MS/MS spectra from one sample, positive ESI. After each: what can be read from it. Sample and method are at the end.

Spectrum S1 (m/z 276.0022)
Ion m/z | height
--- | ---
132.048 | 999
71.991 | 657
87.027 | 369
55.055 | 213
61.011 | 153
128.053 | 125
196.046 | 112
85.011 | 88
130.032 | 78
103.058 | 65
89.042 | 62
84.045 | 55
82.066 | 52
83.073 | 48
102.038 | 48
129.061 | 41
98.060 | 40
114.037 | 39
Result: Likely formula C6H13NO5S3 ([M+H]+, ion C6H14NO5S3+). tR 4.5 min.
Possible structures for C6H13NO5S3 [M+H]+ (probability): (5-methylsulfinylpentanethioylamino) hydrogen sulfate, CS(=O)CCCCC(S)=NOS(=O)(=O)O, p=0.34 | other, p=0.66
Peak assignments: 55.055 = C4H7+ | 61.011 = C2H5S+ | 71.991 = C2H2NS+ | 82.066 = C5H8N+ | 84.045 = C4H6NO+ | 85.011 = C4H5S+ | 87.027 = C4H7S+ | 89.042 = C4H9S+ | 102.038 = C4H8NS+ | 103.058 = C5H11S+ | 128.053 = C6H10NS+ | 130.032 = C5H8NOS+ | 132.048 = C5H10NOS+ | 196.046 = C6H14NO2S2+ (SO3 lost)

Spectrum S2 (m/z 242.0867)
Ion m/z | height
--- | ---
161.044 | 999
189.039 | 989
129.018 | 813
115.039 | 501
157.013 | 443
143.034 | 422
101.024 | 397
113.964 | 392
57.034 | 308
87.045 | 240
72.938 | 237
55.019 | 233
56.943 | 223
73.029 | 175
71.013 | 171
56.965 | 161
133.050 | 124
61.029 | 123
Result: Likely formula C7H12O8 ([M+NH4]+, ion C7H16NO8+). tR 3.0 min.
Peak assignments: 55.019 = C3H3O+ | 57.034 = C3H5O+ | 61.029 = C2H5O2+ | 71.013 = C3H3O2+ | 73.029 = C3H5O2+ | 87.045 = C4H7O2+ | 101.024 = C4H5O3+ | 115.039 = C5H7O3+ | 129.018 = C5H5O4+ | 133.050 = C5H9O4+ | 143.034 = C6H7O4+ (CH9NO4 lost) | 157.013 = C6H5O5+ (CH11NO3 lost) | 161.044 = C6H9O5+ (CH7NO3 lost) | 189.039 = C7H9O6+ (2 H2O + NH3 lost)

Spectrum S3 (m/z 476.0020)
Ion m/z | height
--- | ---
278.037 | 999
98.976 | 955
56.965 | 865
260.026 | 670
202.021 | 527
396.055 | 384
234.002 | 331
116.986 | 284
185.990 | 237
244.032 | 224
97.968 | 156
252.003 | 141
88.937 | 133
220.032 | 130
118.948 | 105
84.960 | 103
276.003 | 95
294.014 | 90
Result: No annotation. tR 4.4 min.

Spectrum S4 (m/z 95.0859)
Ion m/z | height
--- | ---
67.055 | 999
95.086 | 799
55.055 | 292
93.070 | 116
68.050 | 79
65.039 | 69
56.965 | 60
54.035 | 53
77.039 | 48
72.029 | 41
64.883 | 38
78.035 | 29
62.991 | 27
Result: Composition C7H11+; not identified further. tR 3.6 min.
Possible structures for C7H12O [M+H-H2O]+ (probability): 2E,4Z-Heptadien-1-ol, CCC=CC=CCO, p=0.13 | other, p=0.87
Peak assignments: 55.055 = C4H7+ (C3H4 lost) | 65.039 = C5H5+ (C2H6 lost) | 67.055 = C5H7+ (C2H4 lost) | 95.086 = C7H11+ (precursor)

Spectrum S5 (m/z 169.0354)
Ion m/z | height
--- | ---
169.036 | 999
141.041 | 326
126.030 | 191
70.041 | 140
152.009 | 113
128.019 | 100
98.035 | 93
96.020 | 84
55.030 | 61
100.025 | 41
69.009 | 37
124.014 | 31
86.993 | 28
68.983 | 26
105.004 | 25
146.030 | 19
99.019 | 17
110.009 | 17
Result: Tentative: Uric acid (C5H4N4O3, [M+H]+), O=c1[nH]c(=O)c2[nH]c(=O)[nH]c2[nH]1, or a close isomer. Compound class: Imidazopyrimidines. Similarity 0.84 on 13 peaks. tR 4.5 min.
Peak assignments: 55.030 = C2H3N2+ | 69.009 = C2HN2O+ | 96.020 = C3H2N3O+ (C2H3NO2 lost) | 98.035 = C3H4N3O+ (C2HNO2 lost) | 99.019 = C3H3N2O2+ (C2H2N2O lost) | 124.014 = C4H2N3O2+ (CH3NO lost) | 126.030 = C4H4N3O2+ (HNCO lost) | 141.041 = C4H5N4O2+ (CO lost) | 169.036 = C5H5N4O3+ (precursor)

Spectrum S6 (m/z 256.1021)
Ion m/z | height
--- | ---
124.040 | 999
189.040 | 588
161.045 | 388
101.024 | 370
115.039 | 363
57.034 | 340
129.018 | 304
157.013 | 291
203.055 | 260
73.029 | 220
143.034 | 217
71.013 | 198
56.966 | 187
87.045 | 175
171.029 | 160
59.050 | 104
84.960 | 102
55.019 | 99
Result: Composition C8H18NO8+; not identified further. tR 3.7 min.
Peak assignments: 55.019 = C3H3O+ | 57.034 = C3H5O+ | 59.050 = C3H7O+ | 71.013 = C3H3O2+ | 73.029 = C3H5O2+ | 87.045 = C4H7O2+ | 101.024 = C4H5O3+ | 115.039 = C5H7O3+ | 129.018 = C5H5O4+ | 143.034 = C6H7O4+ | 157.013 = C6H5O5+ (C2H13NO3 lost) | 161.045 = C6H9O5+ (C2H9NO3 lost) | 171.029 = C7H7O5+ (CH11NO3 lost) | 189.040 = C7H9O6+ (CH9NO2 lost) | 203.055 = C8H11O6+ (2 H2O + NH3 lost)

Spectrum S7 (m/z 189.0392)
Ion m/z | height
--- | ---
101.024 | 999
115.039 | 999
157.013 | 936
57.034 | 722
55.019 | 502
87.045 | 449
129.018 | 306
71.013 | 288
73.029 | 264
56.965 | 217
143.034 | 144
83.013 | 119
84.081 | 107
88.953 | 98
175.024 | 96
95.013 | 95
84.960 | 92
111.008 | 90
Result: The ion is best explained as C7H9O6+. Co-elutes with S2, which gives this ion as a fragment: possibly formed in the source. tR 2.9 min.
Peak assignments: 55.019 = C3H3O+ | 57.034 = C3H5O+ | 71.013 = C3H3O2+ | 73.029 = C3H5O2+ | 83.013 = C4H3O2+ | 87.045 = C4H7O2+ | 95.013 = C5H3O2+ (C2H6O4 lost) | 101.024 = C4H5O3+ (C3H4O3 lost) | 111.008 = C5H3O3+ (C2H6O3 lost) | 115.039 = C5H7O3+ (C2H2O3 lost) | 129.018 = C5H5O4+ (C2H4O2 lost) | 143.034 = C6H7O4+ (CH2O2 lost) | 157.013 = C6H5O5+ (CH4O lost) | 175.024 = C6H7O6+ (CH2 lost)

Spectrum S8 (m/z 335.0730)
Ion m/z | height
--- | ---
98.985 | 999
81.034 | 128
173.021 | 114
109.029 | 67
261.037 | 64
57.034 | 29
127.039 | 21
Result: Likely formula C9H19O11P ([M+H]+, ion C9H20O11P+). Class: Glycerophospholipids. tR 2.5 min.
Possible structures for C9H19O11P [M+H]+ (probability): Glycerylphosphoinositol, O=P(O)(OCC(O)CO)OC1C(O)C(O)C(O)C(O)C1O, p=0.32 | O=P(O)(OCC(O)CO)OC1OC(CO)C(O)C(O)C1O, p=0.04 | O=P(O)(OC(CO)CO)OC1C(O)C(O)C(O)C(O)C1O (in silico), p=0.03 | other, p=0.61
Peak assignments: 81.034 = C5H5O+ | 98.985 = H4O4P+ | 109.029 = C6H5O2+ | 173.021 = C3H10O6P+

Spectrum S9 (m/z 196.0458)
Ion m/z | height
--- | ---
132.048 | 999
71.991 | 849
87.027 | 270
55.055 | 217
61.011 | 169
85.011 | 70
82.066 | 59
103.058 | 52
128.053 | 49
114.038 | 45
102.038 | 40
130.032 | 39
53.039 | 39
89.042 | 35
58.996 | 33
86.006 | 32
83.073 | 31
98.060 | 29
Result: Likely formula C6H13NO2S2 ([M+H]+, ion C6H14NO2S2+). tR 2.7 min.
Peak assignments: 55.055 = C4H7+ | 61.011 = C2H5S+ | 71.991 = C2H2NS+ | 82.066 = C5H8N+ | 85.011 = C4H5S+ | 87.027 = C4H7S+ | 103.058 = C5H11S+ (CH3NO2S lost) | 114.038 = C5H8NS+ (CH6O2S lost) | 128.053 = C6H10NS+ (H4O2S lost) | 132.048 = C5H10NOS+ (CH4OS lost)

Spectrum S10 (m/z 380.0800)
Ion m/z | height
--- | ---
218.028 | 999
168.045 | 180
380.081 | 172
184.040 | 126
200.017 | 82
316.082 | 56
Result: Likely formula C12H23NO7S2 ([M+Na]+, ion C12H23NNaO7S2+). Class: Organooxygen compounds. tR 4.4 min.
Possible structures for C12H23NO7S2 [M+Na]+ (probability): CS(=O)CCCCC(=NO)SC1OC(CO)C(O)C(O)C1O, p=0.47 | other, p=0.53
Peak assignments: 316.082 = C11H19NNaO6S+ (CH4OS lost) | 380.081 = C12H23NNaO7S2+ (precursor)

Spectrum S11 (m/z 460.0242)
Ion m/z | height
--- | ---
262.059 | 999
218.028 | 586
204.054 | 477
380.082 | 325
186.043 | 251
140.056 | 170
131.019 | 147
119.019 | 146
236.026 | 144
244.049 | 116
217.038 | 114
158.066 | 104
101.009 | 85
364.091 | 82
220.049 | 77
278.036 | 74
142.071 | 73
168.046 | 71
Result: Not annotated. tR 4.4 min.

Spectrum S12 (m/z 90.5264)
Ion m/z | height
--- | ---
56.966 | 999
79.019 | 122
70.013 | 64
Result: No annotation. tR 3.1 min.

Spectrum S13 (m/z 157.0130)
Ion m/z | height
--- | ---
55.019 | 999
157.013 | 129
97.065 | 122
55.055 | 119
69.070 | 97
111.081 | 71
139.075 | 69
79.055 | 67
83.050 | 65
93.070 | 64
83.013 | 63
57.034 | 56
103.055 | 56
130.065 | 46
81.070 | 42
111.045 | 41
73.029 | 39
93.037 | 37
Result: Composition C6H5O5+; not identified further. Possibly formed in the source. tR 2.5 min.
Peak assignments: 55.019 = C3H3O+ | 57.034 = C3H5O+ (C3O4 lost) | 83.013 = C4H3O2+ (C2H2O3 lost) | 157.013 = C6H5O5+ (precursor)

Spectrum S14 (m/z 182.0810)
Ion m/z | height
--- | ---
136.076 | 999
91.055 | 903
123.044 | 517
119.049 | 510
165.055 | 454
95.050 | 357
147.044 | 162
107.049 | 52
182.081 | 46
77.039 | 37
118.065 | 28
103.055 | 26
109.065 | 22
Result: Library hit: Tyrosine; C9H11NO3; [M+H]+; NC(Cc1ccc(O)cc1)C(=O)O. Belongs to Carboxylic acids and derivatives. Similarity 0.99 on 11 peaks. tR 4.5 min.
Peak assignments: 91.055 = C7H7+ benzyl/tropylium | 95.050 = C6H7O+ (C3H5NO2 lost) | 103.055 = C8H7+ (CH5NO3 lost) | 107.049 = C7H7O+ hydroxybenzyl | 109.065 = C7H9O+ (C2H3NO2 lost) | 118.065 = C8H8N+ (CH2O2 + H2O lost) | 119.049 = C8H7O+ (CH5NO2 lost) | 123.044 = C7H7O2+ (C2H5NO lost) | 136.076 = C8H10NO+ tyrosine immonium | 147.044 = C9H7O2+ (H2O + NH3 lost) | 165.055 = C9H9O3+ (NH3 lost) | 182.081 = C9H12NO3+ (precursor)

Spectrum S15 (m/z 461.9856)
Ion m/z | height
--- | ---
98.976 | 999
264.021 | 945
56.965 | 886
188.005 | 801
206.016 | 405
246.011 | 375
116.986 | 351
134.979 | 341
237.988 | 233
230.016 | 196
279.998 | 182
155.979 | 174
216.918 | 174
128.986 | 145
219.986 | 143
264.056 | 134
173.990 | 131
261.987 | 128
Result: Not annotated. tR 4.1 min.

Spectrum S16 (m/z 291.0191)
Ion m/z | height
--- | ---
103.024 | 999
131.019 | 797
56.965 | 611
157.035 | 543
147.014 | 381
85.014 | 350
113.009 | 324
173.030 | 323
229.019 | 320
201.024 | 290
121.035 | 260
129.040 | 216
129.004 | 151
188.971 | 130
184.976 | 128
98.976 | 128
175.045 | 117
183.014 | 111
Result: No annotation. tR 3.2 min.

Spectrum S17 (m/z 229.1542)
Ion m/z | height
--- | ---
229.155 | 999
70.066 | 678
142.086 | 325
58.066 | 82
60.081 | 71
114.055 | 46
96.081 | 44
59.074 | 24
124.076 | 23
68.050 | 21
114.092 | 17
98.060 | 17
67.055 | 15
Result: Composition C11H21N2O3+; not identified further. tR 4.5 min.
Possible structures for C11H20N2O3 [M]+ (probability): Tmap, CC(C(=O)N1CCCC1C(=O)[O-])[N+](C)(C)C, p=0.30 | other, p=0.70
Peak assignments: 58.066 = C3H8N+ | 60.081 = C3H10N+ | 70.066 = C4H8N+ | 96.081 = C6H10N+ | 114.055 = C5H8NO2+ | 142.086 = C7H12NO2+ (C4H9NO lost) | 229.155 = C11H21N2O3+ (precursor)

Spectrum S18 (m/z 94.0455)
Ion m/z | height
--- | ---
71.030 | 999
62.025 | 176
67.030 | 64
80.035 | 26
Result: Not annotated. tR 2.7 min.

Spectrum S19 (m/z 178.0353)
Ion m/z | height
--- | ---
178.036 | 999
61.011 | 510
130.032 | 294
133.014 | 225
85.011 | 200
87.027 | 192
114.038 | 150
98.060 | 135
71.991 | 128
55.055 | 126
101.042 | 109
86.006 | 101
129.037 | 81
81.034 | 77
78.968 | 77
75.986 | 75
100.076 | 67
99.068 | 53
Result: Composition C6H12NOS2+; not identified further. tR 4.5 min.
Possible structures for C6H11NOS2 [M+H]+ (probability): sulforaphane, C[S+]([O-])CCCCN=C=S, p=0.12 | other, p=0.88
Peak assignments: 55.055 = C4H7+ | 61.011 = C2H5S+ | 71.991 = C2H2NS+ | 75.986 = CH2NOS+ | 78.968 = CH3S2+ (C5H9NO lost) | 81.034 = C5H5O+ (CH7NS2 lost) | 85.011 = C4H5S+ (C2H7NOS lost) | 86.006 = C3H4NS+ (C3H8OS lost) | 87.027 = C4H7S+ (C2H5NOS lost) | 98.060 = C5H8NO+ (CH4S2 lost) | 100.076 = C5H10NO+ (CH2S2 lost) | 101.042 = C5H9S+ (CH3NOS lost) | 114.038 = C5H8NS+ (CH4OS lost) | 129.037 = C6H9OS+ (H3NS lost) | 130.032 = C5H8NOS+ (CH4S lost) | 133.014 = C5H9S2+ (CH3NO lost) | 178.036 = C6H12NOS2+ (precursor)

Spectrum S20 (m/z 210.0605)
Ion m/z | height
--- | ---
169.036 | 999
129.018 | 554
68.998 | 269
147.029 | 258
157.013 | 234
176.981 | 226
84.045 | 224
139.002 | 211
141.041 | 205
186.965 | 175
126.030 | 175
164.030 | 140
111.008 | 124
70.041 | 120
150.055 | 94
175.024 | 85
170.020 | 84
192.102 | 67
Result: Composition C6H12NO7+; not identified further. tR 4.5 min.
Peak assignments: 68.998 = C3HO2+ | 111.008 = C5H3O3+ (CH9NO4 lost) | 129.018 = C5H5O4+ (CH7NO3 lost) | 141.041 = C3H9O6+ (C3H3NO lost) | 147.029 = C5H7O5+ (CH5NO2 lost) | 157.013 = C6H5O5+ (2 H2O + NH3 lost) | 169.036 = C4H9O7+ (C2H3N lost) | 175.024 = C6H7O6+ (H2O + NH3 lost)

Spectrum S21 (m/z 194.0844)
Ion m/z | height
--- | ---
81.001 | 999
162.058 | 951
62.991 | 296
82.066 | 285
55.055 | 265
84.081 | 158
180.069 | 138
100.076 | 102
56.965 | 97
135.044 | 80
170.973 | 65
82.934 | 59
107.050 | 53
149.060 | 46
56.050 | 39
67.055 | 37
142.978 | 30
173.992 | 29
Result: Likely formula C7H15NO3S ([M+H]+, ion C7H16NO3S+). tR 2.8 min.
Peak assignments: 55.055 = C4H7+ | 62.991 = CH3OS+ | 81.001 = CH5O2S+ | 82.066 = C5H8N+ | 84.081 = C5H10N+ | 100.076 = C5H10NO+ (C2H6O2S lost) | 107.050 = C7H7O+ (H9NO2S lost) | 162.058 = C6H12NO2S+ (CH4O lost) | 180.069 = C6H14NO3S+ (CH2 lost)

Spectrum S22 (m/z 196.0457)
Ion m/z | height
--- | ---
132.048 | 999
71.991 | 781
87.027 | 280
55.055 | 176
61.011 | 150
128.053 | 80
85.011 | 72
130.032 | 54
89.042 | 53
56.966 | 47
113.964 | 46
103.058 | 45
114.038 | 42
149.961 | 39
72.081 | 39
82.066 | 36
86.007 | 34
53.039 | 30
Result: Likely formula C6H13NO2S2 ([M+H]+, ion C6H14NO2S2+). tR 4.2 min.
Peak assignments: 55.055 = C4H7+ | 61.011 = C2H5S+ | 71.991 = C2H2NS+ | 85.011 = C4H5S+ | 87.027 = C4H7S+ | 89.042 = C4H9S+ | 103.058 = C5H11S+ (CH3NO2S lost) | 114.038 = C5H8NS+ (CH6O2S lost) | 128.053 = C6H10NS+ (H4O2S lost) | 130.032 = C5H8NOS+ (CH6OS lost) | 132.048 = C5H10NOS+ (CH4OS lost)

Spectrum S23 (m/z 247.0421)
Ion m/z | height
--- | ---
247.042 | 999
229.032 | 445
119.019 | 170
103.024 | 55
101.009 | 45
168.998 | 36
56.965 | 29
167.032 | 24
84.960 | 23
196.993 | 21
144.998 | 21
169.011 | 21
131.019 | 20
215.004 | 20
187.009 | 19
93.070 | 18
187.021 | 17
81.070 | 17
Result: Likely formula C7H12O8 ([M+Na]+, ion C7H12NaO8+). tR 3.3 min.
Possible structures for C7H12O8 [M+Na]+ (probability): 2,3-dihydroxy-3-(3,4,5-trihydroxyoxolan-2-yl)propanoic acid, O=C(O)C(O)C(O)C1OC(O)C(O)C1O, p=0.11 | 2,3,4,5,6-pentahydroxy-7-oxoheptanoic acid, O=CC(O)C(O)C(O)C(O)C(O)C(=O)O, p=0.09 | 2,3,4,5-tetrahydroxyheptanedioic acid, O=C(O)CC(O)C(O)C(O)C(O)C(=O)O, p=0.06 | other, p=0.74
Peak assignments: 144.998 = CH5O8+ | 167.032 = C6H8NaO4+ (CH4O4 lost) | 168.998 = C3H5O8+ (C4H7Na lost) | 169.011 = C5H6NaO5+ (C2H6O3 lost) | 229.032 = C7H10NaO7+ (H2O lost) | 247.042 = C7H12NaO8+ (precursor)

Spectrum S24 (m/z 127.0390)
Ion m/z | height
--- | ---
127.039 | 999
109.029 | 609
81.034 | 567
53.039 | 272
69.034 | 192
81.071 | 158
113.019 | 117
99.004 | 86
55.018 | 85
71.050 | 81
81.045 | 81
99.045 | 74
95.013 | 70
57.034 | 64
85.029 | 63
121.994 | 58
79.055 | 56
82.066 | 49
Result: Composition C6H7O3+; not identified further. tR 2.6 min.
Peak assignments: 53.039 = C4H5+ (C2H2O3 lost) | 55.018 = C3H3O+ (C3H4O2 lost) | 57.034 = C3H5O+ (C3H2O2 lost) | 69.034 = C4H5O+ (C2H2O2 lost) | 71.050 = C4H7O+ (C2O2 lost) | 81.034 = C5H5O+ (CH2O2 lost) | 85.029 = C4H5O2+ (C2H2O lost) | 95.013 = C5H3O2+ (CH4O lost) | 99.045 = C5H7O2+ (CO lost) | 109.029 = C6H5O2+ (H2O lost) | 127.039 = C6H7O3+ (precursor)

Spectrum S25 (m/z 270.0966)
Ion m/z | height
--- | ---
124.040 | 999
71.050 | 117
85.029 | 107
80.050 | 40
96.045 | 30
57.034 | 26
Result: Composition C12H16NO6+; not identified further. tR 4.5 min.
Possible structures for C12H15NO6 [M+H]+ (probability): CC1OC([n+]2cccc(C(=O)[O-])c2)C(O)C(O)C1O (in silico), p=0.14 | CC1OC(OC(=O)c2cccnc2)C(O)C(O)C1O, p=0.07 | other, p=0.79
Peak assignments: 71.050 = C4H7O+ | 80.050 = C5H6N+ | 85.029 = C4H5O2+ | 124.040 = C6H6NO2+

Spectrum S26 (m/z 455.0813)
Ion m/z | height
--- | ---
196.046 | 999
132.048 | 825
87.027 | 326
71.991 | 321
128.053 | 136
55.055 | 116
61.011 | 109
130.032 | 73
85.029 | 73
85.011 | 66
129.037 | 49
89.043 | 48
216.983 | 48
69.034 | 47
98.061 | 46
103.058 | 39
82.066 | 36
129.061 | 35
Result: Putatively Glucoraphanin (C12H23NO10S3, [M+NH4]+): CS(=O)CCCCC(=NOS(=O)(=O)O)SC1OC(CO)C(O)C(O)C1O. tR 4.5 min.
Peak assignments: 55.055 = C4H7+ | 61.011 = C2H5S+ | 71.991 = C2H2NS+ | 82.066 = C5H8N+ | 85.011 = C4H5S+ | 85.029 = C4H5O2+ | 87.027 = C4H7S+ | 89.043 = C4H9S+ | 98.061 = C5H8NO+ | 103.058 = C5H11S+ | 128.053 = C6H10NS+ | 129.037 = C6H9OS+ | 130.032 = C5H8NOS+ | 132.048 = C5H10NOS+

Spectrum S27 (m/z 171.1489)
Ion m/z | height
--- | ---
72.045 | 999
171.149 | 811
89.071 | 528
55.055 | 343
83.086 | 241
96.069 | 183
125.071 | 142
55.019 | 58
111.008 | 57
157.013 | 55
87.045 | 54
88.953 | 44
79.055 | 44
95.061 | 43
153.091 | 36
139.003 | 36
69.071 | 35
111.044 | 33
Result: Likely formula C9H18N2O ([M+H]+, ion C9H19N2O+). tR 2.5 min.
Possible structures for C9H18N2O [M+H]+ (probability): 3-Cyclohexyl-1,1-dimethylurea, CN(C)C(=O)NC1CCCCC1, p=0.25 | other, p=0.75
Peak assignments: 55.019 = C3H3O+ | 55.055 = C4H7+ | 72.045 = C3H6NO+ (C6H13N lost) | 79.055 = C6H7+ (C3H12N2O lost) | 83.086 = C6H11+ (C3H8N2O lost) | 89.071 = C3H9N2O+ (C6H10 lost) | 171.149 = C9H19N2O+ (precursor)

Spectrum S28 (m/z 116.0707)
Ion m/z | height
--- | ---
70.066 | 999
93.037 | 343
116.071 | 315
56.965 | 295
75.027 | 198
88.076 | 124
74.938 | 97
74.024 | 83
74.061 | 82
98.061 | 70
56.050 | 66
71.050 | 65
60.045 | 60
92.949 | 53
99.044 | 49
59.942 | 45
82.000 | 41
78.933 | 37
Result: Likely formula C5H9NO2 ([M+H]+, ion C5H10NO2+). tR 4.2 min.
Possible structures for C5H9NO2 [M+H]+ (probability): Allylglycine, C=CCC(N)C(=O)O, p=0.11 | Proline, O=C(O)C1CCCN1, p=0.08 | 3-amino-5-methyloxolan-2-one, CC1CC(N)C(=O)O1, p=0.04 | other, p=0.77
Peak assignments: 56.050 = C3H6N+ (C2H4O2 lost) | 60.045 = C2H6NO+ (C3H4O lost) | 70.066 = C4H8N+ (CH2O2 lost) | 71.050 = C4H7O+ (CH3NO lost) | 74.024 = C2H4NO2+ (C3H6 lost) | 74.061 = C3H8NO+ (C2H2O lost) | 88.076 = C4H10NO+ (CO lost) | 98.061 = C5H8NO+ (H2O lost) | 99.044 = C5H7O2+ (NH3 lost) | 116.071 = C5H10NO2+ (precursor)

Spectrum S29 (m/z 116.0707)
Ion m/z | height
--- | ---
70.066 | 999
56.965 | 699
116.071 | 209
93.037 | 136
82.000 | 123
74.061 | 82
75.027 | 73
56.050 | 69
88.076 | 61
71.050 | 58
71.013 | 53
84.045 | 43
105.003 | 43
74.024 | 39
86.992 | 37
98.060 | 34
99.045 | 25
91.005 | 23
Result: Likely formula C5H9NO2 ([M+H]+, ion C5H10NO2+). tR 2.9 min.
Possible structures for C5H9NO2 [M+H]+ (probability): Allylglycine, C=CCC(N)C(=O)O, p=0.11 | Proline, O=C(O)C1CCCN1, p=0.08 | 3-amino-5-methyloxolan-2-one, CC1CC(N)C(=O)O1, p=0.04 | other, p=0.77
Peak assignments: 56.050 = C3H6N+ (C2H4O2 lost) | 70.066 = C4H8N+ (CH2O2 lost) | 71.013 = C3H3O2+ (C2H7N lost) | 71.050 = C4H7O+ (CH3NO lost) | 74.061 = C3H8NO+ (C2H2O lost) | 84.045 = C4H6NO+ (CH4O lost) | 88.076 = C4H10NO+ (CO lost) | 116.071 = C5H10NO2+ (precursor)

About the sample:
Source: Arabidopsis thaliana
Acquired on: Q Exactive
Study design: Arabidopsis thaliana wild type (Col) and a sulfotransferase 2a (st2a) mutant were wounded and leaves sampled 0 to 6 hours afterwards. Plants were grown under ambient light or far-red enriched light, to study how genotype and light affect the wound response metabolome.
Sample: time: 6 h after wounding; method: C18 reverse phase, positive ESI, Q Exactive; setting: far-red enriched light; extract: methanol-water (1:1); treatment: wounding; material: leaves; genotype: wild type (Col)
Study: Athaliana WT mutant 0-6h positive mode
Accession: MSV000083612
